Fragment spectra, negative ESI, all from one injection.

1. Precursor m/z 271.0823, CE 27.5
strong (>30%): 125.097 [C8H13O-] 271.082 [C12H15O7- (precursor)]
medium (5-30%): 71.014 [C3H3O2-] 83.014 [C4H3O2-] 97.066 [C6H9O-] 137.061 [C8H9O2-] 153.092 [C9H13O2-] 197.082 [C10H13O4- (C2H2O3 lost)]
weak (<5%): 125.061 [C7H9O2-] 135.082 [C9H11O-] 142.999 [C5H3O5-] 153.056 [C8H9O3-] 173.009 [C6H5O6- (C6H10O lost)] 197.046 [C9H9O5- (C3H6O2 lost)]
Call: The ion is C12H15O7-.

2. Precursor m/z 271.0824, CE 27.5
strong (>30%): 142.999 [C5H3O5-] 154.999 173.009 [C6H5O6- (C6H10O lost)] 197.046 [C9H9O5- (C3H6O2 lost)] 241.072 [C11H13O6- (CH2O lost)] 271.082 [C12H15O7- (precursor)]
medium (5-30%): 71.014 [C3H3O2-] 83.014 [C4H3O2-] 97.066 [C6H9O-] 124.988 125.097 [C8H13O-] 153.092 [C9H13O2-] 161.048 209.082 [C11H13O4- (CH2O3 lost)]
Call: The ion is C12H15O7-.

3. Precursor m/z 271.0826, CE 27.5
strong (>30%): 108.022 [C6H4O2-•]
medium (5-30%): 71.014 [C3H3O2-] 109.030 [C6H5O2-]
weak (<5%): 59.014 [C2H3O2-] 73.030 [C3H5O2-] 85.030 [C4H5O2-] 95.014 [C5H3O2-] 101.025 [C4H5O3-] 113.025 [C5H5O3-] 123.045 [C7H7O2-] 130.088 151.040 [C8H7O3-] 161.046 [C6H9O5-] 163.040 [C9H7O3-]
Call: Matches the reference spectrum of Arbutin. Formula C12H16O7, ion [M-H]-, structure OCC1OC(Oc2ccc(O)cc2)C(O)C(O)C1O. Stereochemistry is not determined. (Organic oxygen compounds > Organooxygen compounds).

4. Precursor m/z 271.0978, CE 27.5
strong (>30%): 213.056 [C13H9O3- (C3H6O lost)] 241.051 [C14H9O4- (C2H6 lost)] 256.074 [C15H12O4-•] 271.098 [C16H15O4- (precursor)]
medium (5-30%): 185.061 [C12H9O2- (C4H6O2 lost)] 195.045 [C13H7O2- (C3H8O2 lost)] 223.040 224.048 242.054
weak (<5%): 196.053 197.061 212.048 219.140 257.078
Call: C16H15O4-; most likely C16H16O4 as [M-H]-. No structure assigned.

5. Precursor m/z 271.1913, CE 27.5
strong (>30%): 271.191 [C15H27O4- (precursor)]
medium (5-30%): 73.029 [C3H5O2-] 179.144 [C12H19O- (C3H8O3 lost)] 197.154 [C12H21O2- (C3H6O2 lost)] 219.139 [C14H19O2- (CH8O2 lost)] 235.170 [C15H23O2- (2 H2O lost)]
weak (<5%): 57.034 [C3H5O-] 205.160 [C14H21O- (CH6O3 lost)] 217.159 221.155 [C14H21O2- (CH6O2 lost)] 233.155 237.149 [C14H21O3- (CH6O lost)] 251.165 253.181 [C15H25O3- (H2O lost)]
Call: The ion is C15H27O4-.

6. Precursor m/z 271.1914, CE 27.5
strong (>30%): 271.191 [C15H27O4- (precursor)]
medium (5-30%): 73.030 [C3H5O2-] 179.144 [C12H19O- (C3H8O3 lost)] 197.155 [C12H21O2- (C3H6O2 lost)] 219.139 [C14H19O2- (CH8O2 lost)]
weak (<5%): 57.034 [C3H5O-] 58.006 217.160 [C15H21O- (3 H2O lost)] 221.155 [C14H21O2- (CH6O2 lost)] 233.154 235.170 [C15H23O2- (2 H2O lost)] 237.149 [C14H21O3- (CH6O lost)] 251.165 253.181 [C15H25O3- (H2O lost)]
Call: The ion is C15H27O4-.

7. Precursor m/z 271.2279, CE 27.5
strong (>30%): 225.222 [C15H29O- (CH2O2 lost)] 271.228 [C16H31O3- (precursor)]
medium (5-30%): 223.207 [C15H27O- (CH4O2 lost)] 226.226
weak (<5%): 197.191 221.191 253.217
Call: The ion is C16H31O3-.

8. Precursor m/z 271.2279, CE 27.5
strong (>30%): 271.228 [C16H31O3- (precursor)]
weak (<5%): 70.067 219.140 225.223 [C15H29O- (CH2O2 lost)] 253.217 [C16H29O2- (H2O lost)] 269.212
Call: The ion is C16H31O3-. Likely class: Fatty Acyls.

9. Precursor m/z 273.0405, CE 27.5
strong (>30%): 153.019 [C7H5O4-]
medium (5-30%): 83.014 [C4H3O2-] 125.024 [C6H5O3-] 151.004
weak (<5%): 57.034 65.003 68.998 69.975 107.014 109.029 [C6H5O2-] 154.023
Call: C14H9O6-; most likely C14H10O6 as [M-H]-. No structure assigned. Likely class: Depsides and depsidones.
Chance of each structure for C14H10O6 [M-H]-: O=Cc1c(O)cc(O)cc1OC(=O)c1ccc(O)cc1 (in silico) 0.11 | other 0.89

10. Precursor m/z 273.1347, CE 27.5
strong (>30%): 167.144 [C11H19O-] 273.134 [C13H21O6- (precursor)]
medium (5-30%): 71.014 [C3H3O2-] 137.097 [C9H13O-] 139.113 [C9H15O-] 165.129 [C11H17O-] 185.155 [C11H21O2- (C2O4 lost)] 211.134 [C12H19O3- (CH2O3 lost)] 229.145 [C12H21O4- (CO2 lost)] 255.124 [C13H19O5- (H2O lost)]
weak (<5%): 97.066 [C6H9O-] 151.113 [C10H15O-] 168.148 201.113
Call: C13H21O6-; most likely C13H22O6 as [M-H]-. No structure assigned. Likely class: Fatty Acyls.
Chance of each structure for C13H22O6 [M-H]-: 4-(2-carboxyethyl)-4-propan-2-ylheptanedioic acid, CC(C)C(CCC(=O)O)(CCC(=O)O)CCC(=O)O 0.10 | decane-1,4,7-tricarboxylic acid, CCCC(CCC(CCCC(=O)O)C(=O)O)C(=O)O 0.03 | other 0.87

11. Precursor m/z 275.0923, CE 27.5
strong (>30%): 173.061 [C11H9O2-] 198.069 [C13H10O2-•] 213.092 [C14H13O2- (CH2O3 lost)] 231.102 [C14H15O3- (CO2 lost)]
medium (5-30%): 159.045 [C10H7O2-] 171.081 [C12H11O-] 185.097 [C13H13O- (C2H2O4 lost)] 188.084 197.061 [C13H9O2- (C2H6O3 lost)] 201.092 [C13H13O2- (C2H2O3 lost)] 203.108 [C13H15O2- (C2O3 lost)] 214.095 215.071 [C13H11O3- (C2H4O2 lost)] 275.093 [C15H15O5- (precursor)]
Call: The ion is C15H15O5-.

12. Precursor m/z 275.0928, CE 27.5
strong (>30%): 187.113 [C13H15O- (C2O4 lost)] 203.108 [C13H15O2- (C2O3 lost)] 231.103 [C14H15O3- (CO2 lost)] 275.093 [C15H15O5- (precursor)]
medium (5-30%): 123.045 [C7H7O2-] 147.045 [C9H7O2-] 151.041 [C8H7O3-] 175.077 [C11H11O2-] 188.085 [C12H12O2-•] 189.056 [C11H9O3- (C4H6O2 lost)] 201.055 [C12H9O3- (C3H6O2 lost)] 213.092 [C14H13O2- (CH2O3 lost)] 216.079 [C13H12O3-•] 247.098 [C14H15O4- (CO lost)]
Call: The ion is C15H15O5-.

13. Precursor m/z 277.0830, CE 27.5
strong (>30%): 58.030 [C2H4NO-] 92.051 [C6H6N-] 128.035 [C5H6NO3-] 144.045 [C9H6NO-] 148.040 [C8H6NO2-] 277.083 [C13H13N2O5- (precursor)]
medium (5-30%): 59.014 [C2H3O2-] 84.045 [C4H6NO-] 101.024 [C4H5O3-] 120.046 [C7H6NO-] 146.025 146.061 [C9H8NO-] 173.072 [C10H9N2O-] 215.083 [C12H11N2O2- (CH2O3 lost)]
Call: The ion is C13H13N2O5-.

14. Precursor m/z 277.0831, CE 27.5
strong (>30%): 58.030 [C2H4NO-] 92.051 [C6H6N-] 128.035 [C5H6NO3-] 148.040 [C8H6NO2-] 215.083 [C12H11N2O2- (CH2O3 lost)] 277.083 [C13H13N2O5- (precursor)]
medium (5-30%): 59.014 [C2H3O2-] 84.046 [C4H6NO-] 101.025 [C4H5O3-] 120.046 [C7H6NO-] 144.046 [C9H6NO-] 146.025 146.061 [C9H8NO-] 173.072 [C10H9N2O-]
Call: The ion is C13H13N2O5-.

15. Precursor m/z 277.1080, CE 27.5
strong (>30%): 233.118 [C14H17O3- (CO2 lost)] 277.108 [C15H17O5- (precursor)]
medium (5-30%): 59.014 [C2H3O2-] 124.017 135.082 [C9H11O-] 152.012 200.084 215.108 [C14H15O2- (CH2O3 lost)] 222.090 [C12H14O4-•] 234.122 241.087 [C15H13O3- (2 H2O lost)] 259.098 [C15H15O4- (H2O lost)]
weak (<5%): 123.045 [C7H7O2-] 197.097 [C14H13O- (CH4O4 lost)]
Call: C15H17O5-; most likely C15H18O5 as [M-H]-. No structure assigned.

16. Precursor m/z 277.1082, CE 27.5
strong (>30%): 171.118 [C13H15-] 189.129 [C13H17O- (C2O4 lost)] 233.118 [C14H17O3- (CO2 lost)] 277.108 [C15H17O5- (precursor)]
medium (5-30%): 57.034 [C3H5O-] 59.014 [C2H3O2-] 123.045 135.082 [C9H11O-] 147.118 172.121 187.113 [C13H15O- (C2H2O4 lost)] 191.107 [C12H15O2- (C3H2O3 lost)] 215.108 [C14H15O2- (CH2O3 lost)] 234.121
Call: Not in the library, but it fragments like a known compound (C=C1C(=O)OC2C1CCC(C)C1(CCC(=O)O1)C2(C)O) offset by -2.0157 = -H2. Likely C15H18O5, observed as [M-H]-. Reads as two fewer hydrogens (one more ring or double bond). The formula is firmer than the structure.

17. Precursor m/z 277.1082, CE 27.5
strong (>30%): 277.108 [C15H17O5- (precursor)]
medium (5-30%): 108.022 [C6H4O2-•] 109.030 [C6H5O2-] 121.066 [C8H9O-] 152.012 [C7H4O4-•] 233.118 [C14H17O3- (CO2 lost)]
weak (<5%): 65.039 [C5H5-] 81.035 [C5H5O-] 83.050 [C5H7O-] 109.066 [C7H9O-] 123.081 [C8H11O-] 189.128 [C13H17O- (C2O4 lost)] 205.124 [C13H17O2- (C2O3 lost)] 215.107 [C14H15O2- (CH2O3 lost)]
Call: C15H17O5-; most likely C15H18O5 as [M-H]-. No structure assigned.

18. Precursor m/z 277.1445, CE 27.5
strong (>30%): 219.139 [C14H19O2- (C2H2O2 lost)] 277.144 [C16H21O4- (precursor)]
medium (5-30%): 57.035 [C3H5O-] 69.035 [C4H5O-] 87.009 [C3H3O3-] 107.050 [C7H7O-] 117.019 [C4H5O4-] 131.087 [C10H11-] 149.097 [C10H13O-] 201.128 [C14H17O- (C2H4O3 lost)] 203.071 [C12H11O3- (C4H10O lost)] 229.123 [C15H17O2- (CH4O2 lost)] 233.118 259.134 [C16H19O3- (H2O lost)]
Call: The ion is C16H21O4-.

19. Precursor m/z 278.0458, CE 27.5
strong (>30%): 250.051 [C15H8NO3- (CO lost)] 278.046 [C16H8NO4- (precursor)]
medium (5-30%): 194.061 [C13H8NO- (C3O3 lost)] 221.048 222.056 [C14H8NO2- (C2O2 lost)] 248.035 249.043
weak (<5%): 166.067 192.045 205.053 220.040 234.056 251.054 276.030
Call: C16H8NO4-; most likely C16H9NO4 as [M-H]-. No structure assigned.
Chance of each structure for C16H9NO4 [M-H]-: O=C1Nc2cc3cc(O)ccc3c3c4c(cc1c23)OCO4 0.06 | O=C1Nc2cc3ccccc3c3c4c(c(O)c1c23)OCO4 0.05 | Aristololactam IIIa, O=C1Nc2cc3ccc(O)cc3c3c4c(cc1c23)OCO4 0.03 | other 0.86

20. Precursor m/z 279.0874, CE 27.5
strong (>30%): 191.108 [C12H15O2- (C2O4 lost)]
medium (5-30%): 139.077 [C8H11O2-] 147.118 [C11H15-] 192.111 235.098 [C13H15O4- (CO2 lost)] 279.088 [C14H15O6- (precursor)]
weak (<5%): 57.034 83.050 124.053 163.113 168.079 187.113 205.123 235.134
Call: C14H15O6-; most likely C14H16O6 as [M-H]-. No structure assigned.

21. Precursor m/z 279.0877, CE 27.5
strong (>30%): 123.045 [C7H7O2-] 191.108 [C12H15O2- (C2O4 lost)] 235.098 [C13H15O4- (CO2 lost)] 279.087 [C14H15O6- (precursor)]
medium (5-30%): 69.999 147.118 [C11H15-] 165.092 [C10H13O2-] 173.098 [C12H13O-] 192.110 217.087 [C13H13O3- (CH2O3 lost)] 217.122 235.133 236.101
weak (<5%): 57.034 [C3H5O-]
Call: C14H15O6-; most likely C14H16O6 as [M-H]-. No structure assigned.

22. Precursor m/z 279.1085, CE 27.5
strong (>30%): 59.014 [C2H3O2-] 279.108 [C11H19O8- (precursor)]
medium (5-30%): 71.014 [C3H3O2-] 71.050 [C4H7O-] 89.024 [C3H5O3-] 99.045 [C5H7O2-] 101.024 [C4H5O3-] 113.025 [C5H5O3-] 117.056 [C5H9O3-] 119.035 [C4H7O4-]
weak (<5%): 72.993 [C2HO3-] 83.014 85.030 [C4H5O2-] 159.067 [C7H11O4-]
Call: C11H19O8-; most likely C11H20O8 as [M-H]-. No structure assigned.

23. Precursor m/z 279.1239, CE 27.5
strong (>30%): 217.123 [C14H17O2- (CH2O3 lost)] 279.124 [C15H19O5- (precursor)]
medium (5-30%): 111.045 [C6H7O2-] 121.066 [C8H9O-] 149.061 [C9H9O2-] 175.113 [C12H15O-] 183.081 [C13H11O- (C2H8O4 lost)] 187.077 [C12H11O2- (C3H8O3 lost)] 191.108 [C12H15O2- (C3H4O3 lost)] 199.113 [C14H15O- (CH4O4 lost)] 235.097 [C13H15O4- (C2H4O lost)]
weak (<5%): 84.022 173.097 [C12H13O-] 185.097 [C13H13O- (C2H6O4 lost)]
Call: The ion is C15H19O5-. Likely class: Prenol lipids.

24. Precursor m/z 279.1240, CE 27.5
strong (>30%): 72.993 [C2HO3-] 279.124 [C15H19O5- (precursor)]
medium (5-30%): 123.045 [C7H7O2-] 205.123 [C13H17O2- (C2H2O3 lost)]
weak (<5%): 73.997 75.009 95.050 163.076 189.129 203.108 206.126 217.124 233.119 235.134 [C14H19O3- (CO2 lost)]
Call: The ion is C15H19O5-.

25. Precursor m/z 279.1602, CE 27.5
strong (>30%): 83.050 [C5H7O-] 203.144 [C14H19O- (C2H4O3 lost)] 247.134 [C15H19O3- (CH4O lost)] 279.160 [C16H23O4- (precursor)]
medium (5-30%): 59.014 [C2H3O2-] 147.082 [C10H11O-] 185.133 [C14H17- (C2H6O4 lost)] 199.113 [C14H15O- (C2H8O3 lost)] 217.123 [C14H17O2- (C2H6O2 lost)] 217.159 229.123 [C15H17O2- (CH6O2 lost)] 235.134 [C14H19O3- (C2H4O lost)] 235.171 [C15H23O2- (CO2 lost)] 252.066
Call: C16H23O4-; most likely C16H24O4 as [M-H]-. No structure assigned.
Chance of each structure for C16H24O4 [M-H]-: C=C1C(=O)OC2C1CCC(C)(OC)C1CCC(C)(O)C21 0.28 | C=C1C(=O)OC2C1CCC(C)=CCCC(C)(OC)C2O 0.19 | COCC1C(=O)OC2C=C(C)CCC=C(C)CC(O)C21 0.07 | other 0.46

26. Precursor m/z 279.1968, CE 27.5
strong (>30%): 107.087 [C8H11-] 171.103 [C9H15O3-] 261.186 [C17H25O2- (H2O lost)] 279.196 [C17H27O3- (precursor)]
medium (5-30%): 59.014 [C2H3O2-] 217.196 [C16H25- (CH2O3 lost)] 252.067 262.189
weak (<5%): 71.014 [C3H3O2-] 83.050 185.118 [C10H17O3- (C7H10 lost)] 191.109 199.113 [C14H15O- (C3H12O2 lost)] 217.124 [C14H17O2- (C3H10O lost)]
Call: The ion is C17H27O3-. Likely class: Fatty Acyls.

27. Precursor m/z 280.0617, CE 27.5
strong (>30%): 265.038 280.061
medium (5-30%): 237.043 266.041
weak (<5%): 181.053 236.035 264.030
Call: C16H10NO4-; most likely C16H11NO4 as [M-H]-. No structure assigned.
Chance of each structure for C16H11NO4 [M-H]-: 2-hydroxy-11-methoxy-7H-chromeno[3,4-b]indol-6-one, COc1cccc2[nH]c3c(=O)oc4ccc(O)cc4c3c12 0.12 | Aristolactam AIIIa, COc1c(O)cc2c3c(cc4ccc(O)cc4c13)N=C2O 0.10 | COc1c(O)cc2c3c(cc4c(O)cccc4c13)NC2=O 0.07 | 9-hydroxy-8-methoxy-11H-isochromeno[4,3-b]indol-5-one, COc1cc2c(cc1O)[nH]c1c3ccccc3c(=O)oc21 0.04 | other 0.67

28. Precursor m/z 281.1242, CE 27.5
strong (>30%): 59.014 [C2H3O2-] 71.014 [C3H3O2-] 85.030 [C4H5O2-] 89.024 [C3H5O3-] 101.024 [C4H5O3-] 113.025 [C5H5O3-] 161.046 [C6H9O5-] 281.125 [C11H21O8- (precursor)]
medium (5-30%): 55.019 [C3H3O-] 73.030 [C3H5O2-] 83.014 [C4H3O2-] 99.009 [C4H3O3-] 119.035 [C4H7O4-] 119.071 [C5H11O3-]
Call: The ion is C11H21O8-.

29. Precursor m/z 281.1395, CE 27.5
strong (>30%): 123.082 [C8H11O-] 171.118 [C13H15-] 237.150 [C14H21O3- (CO2 lost)] 281.139 [C15H21O5- (precursor)]
medium (5-30%): 57.035 [C3H5O-] 59.014 [C2H3O2-] 83.050 [C5H7O-] 87.009 [C3H3O3-] 121.066 [C8H9O-] 139.077 [C8H11O2-] 189.129 [C13H17O- (C2H4O4 lost)] 201.129 [C14H17O- (CH4O4 lost)] 207.139 [C13H19O2- (C2H2O3 lost)] 219.139 [C14H19O2- (CH2O3 lost)]
Call: C15H21O5-; most likely C15H22O5 as [M-H]-. No structure assigned. Likely class: Prenol lipids.
Chance of each structure for C15H22O5 [M-H]-: CC(C=CC1(O)C2(C)COC1(C)CC(O)C2)=CC(=O)O 0.43 | CC(C=CC1CC2(CO2)CC(CC(=O)O)O1)=CCCO 0.09 | other 0.48

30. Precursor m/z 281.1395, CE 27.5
strong (>30%): 281.139 [C15H21O5- (precursor)]
medium (5-30%): 97.066 [C6H9O-] 121.066 [C8H9O-] 123.082 [C8H11O-] 175.113 [C12H15O-] 201.128 [C14H17O- (CH4O4 lost)]
weak (<5%): 59.014 [C2H3O2-] 73.029 [C3H5O2-] 83.050 [C5H7O-] 95.050 [C6H7O-] 137.097 [C9H13O-] 149.061 [C9H9O2-] 183.118 [C14H15- (CH6O5 lost)] 219.139 [C14H19O2- (CH2O3 lost)]
Call: C15H21O5-; most likely C15H22O5 as [M-H]-. No structure assigned.

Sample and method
Organism listed for the study: Laurus nobilis
MS platform: Q Exactive
Study: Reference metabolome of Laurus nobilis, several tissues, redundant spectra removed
